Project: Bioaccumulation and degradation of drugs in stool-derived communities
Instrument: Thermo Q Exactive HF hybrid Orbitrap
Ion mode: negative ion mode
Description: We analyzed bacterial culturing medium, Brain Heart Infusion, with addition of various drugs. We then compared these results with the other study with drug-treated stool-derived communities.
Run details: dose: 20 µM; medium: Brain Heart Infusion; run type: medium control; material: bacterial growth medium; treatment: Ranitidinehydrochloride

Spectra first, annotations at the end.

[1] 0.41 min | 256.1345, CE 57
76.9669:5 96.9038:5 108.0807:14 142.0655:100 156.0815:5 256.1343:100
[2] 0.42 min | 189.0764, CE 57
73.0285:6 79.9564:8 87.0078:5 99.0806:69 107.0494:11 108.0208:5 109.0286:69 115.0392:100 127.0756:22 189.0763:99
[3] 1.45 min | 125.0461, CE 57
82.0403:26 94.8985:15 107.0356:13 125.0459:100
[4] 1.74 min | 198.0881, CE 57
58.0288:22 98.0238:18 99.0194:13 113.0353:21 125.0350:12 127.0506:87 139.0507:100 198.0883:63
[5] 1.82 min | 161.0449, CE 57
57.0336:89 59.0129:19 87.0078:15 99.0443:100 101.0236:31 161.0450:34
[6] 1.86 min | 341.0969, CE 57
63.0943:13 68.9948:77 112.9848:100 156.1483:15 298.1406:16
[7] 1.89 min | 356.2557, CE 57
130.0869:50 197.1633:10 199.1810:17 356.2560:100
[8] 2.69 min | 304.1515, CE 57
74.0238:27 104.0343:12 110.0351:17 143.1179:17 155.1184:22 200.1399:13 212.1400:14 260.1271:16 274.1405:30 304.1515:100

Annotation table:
1 (256.1345): Tentative composition C16H18NO2-.
Fragment ions: 256.1343 precursor; 156.0815 C11H10N- loss of C5H8O2; 142.0655 C10H8N- loss of C6H10O2; 108.0807 C7H10N- loss of C9H8O2
2 (189.0764): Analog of 2-Isopropylmalic acid (CC(C)C(O)(CC(=O)O)C(=O)O); mass difference +14.0157, +CH2. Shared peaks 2, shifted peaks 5. Ion C8H13O5-, neutral C8H14O5. The scaffold is a hypothesis.
Fragment ions: 189.0763 precursor; 127.0756 C7H11O2- loss of CH2O3; 115.0392 C5H7O3- loss of C3H6O2; 99.0806 C6H11O- loss of C2H2O4; 73.0285 C3H5O2- loss of C5H8O3
3 (125.0461): Likely formula C4H6N4O ([M-H]-, ion C4H5N4O-).
Candidates for C4H6N4O [M-H]-, with the chance of each: 5-Aminoimidazole-4-carboxamide, NC(=O)c1nc[nH]c1N 0.48; 1H-imidazol-5-ylurea, NC(=O)Nc1cnc[nH]1 0.04; none of these 0.48
Fragment ions: 125.0459 precursor; 107.0356 C4H3N4- loss of H2O; 82.0403 C3H4N3- loss of HNCO
4 (198.0881): Composition C8H12N3O3-; not identified further. Likely class: Carboxylic acids and derivatives.
Fragment ions: 198.0883 precursor; 139.0507 C6H7N2O2- loss of C2H5NO; 127.0506 C5H7N2O2- loss of C3H5NO; 125.0350 C5H5N2O2- loss of C3H7NO; 113.0353 C4H5N2O2- loss of C4H7NO; 99.0194 C3H3N2O2- loss of C5H9NO; 98.0238 C4H4NO2- loss of C4H8N2O; 58.0288 C2H4NO- loss of C6H8N2O2
5 (161.0449): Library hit: Meglutol; C6H10O5; [M-H]-; C(=O)(O)CC(C)(O)CC(=O)O.
Fragment ions: 161.0450 precursor; 101.0236 C4H5O3- loss of C2H4O2; 99.0443 C5H7O2- loss of CH2O3; 59.0129 C2H3O2- acetate or sugar cross-ring ion; 57.0336 C3H5O- loss of C3H4O4
6 (341.0969): Composition C12H16F3N2O6-; not identified further. Likely class: Carboxylic acids and derivatives. This ion alone may not settle the call.
Fragment ions: 112.9848 C2F3O2-; 68.9948 CF3-
7 (356.2557): Likely formula C18H35N3O4 ([M-H]-, ion C18H34N3O4-).
Fragment ions: 356.2560 precursor; 199.1810 C11H23N2O- loss of C7H11NO3; 197.1633 C11H21N2O- loss of C7H13NO3; 130.0869 C6H12NO2-
8 (304.1515): Tentative composition C12H22N3O6-.
Fragment ions: 304.1515 precursor; 274.1405 C11H20N3O5- loss of CH2O; 212.1400 C10H18N3O2- loss of C2H4O4; 200.1399 C9H18N3O2- loss of C3H4O4; 155.1184 C8H15N2O- loss of C4H7NO5; 143.1179 C7H15N2O- loss of C5H7NO5; 110.0351 C4H4N3O- loss of C8H18O5; 104.0343 C3H6NO3-; 74.0238 C2H4NO2-
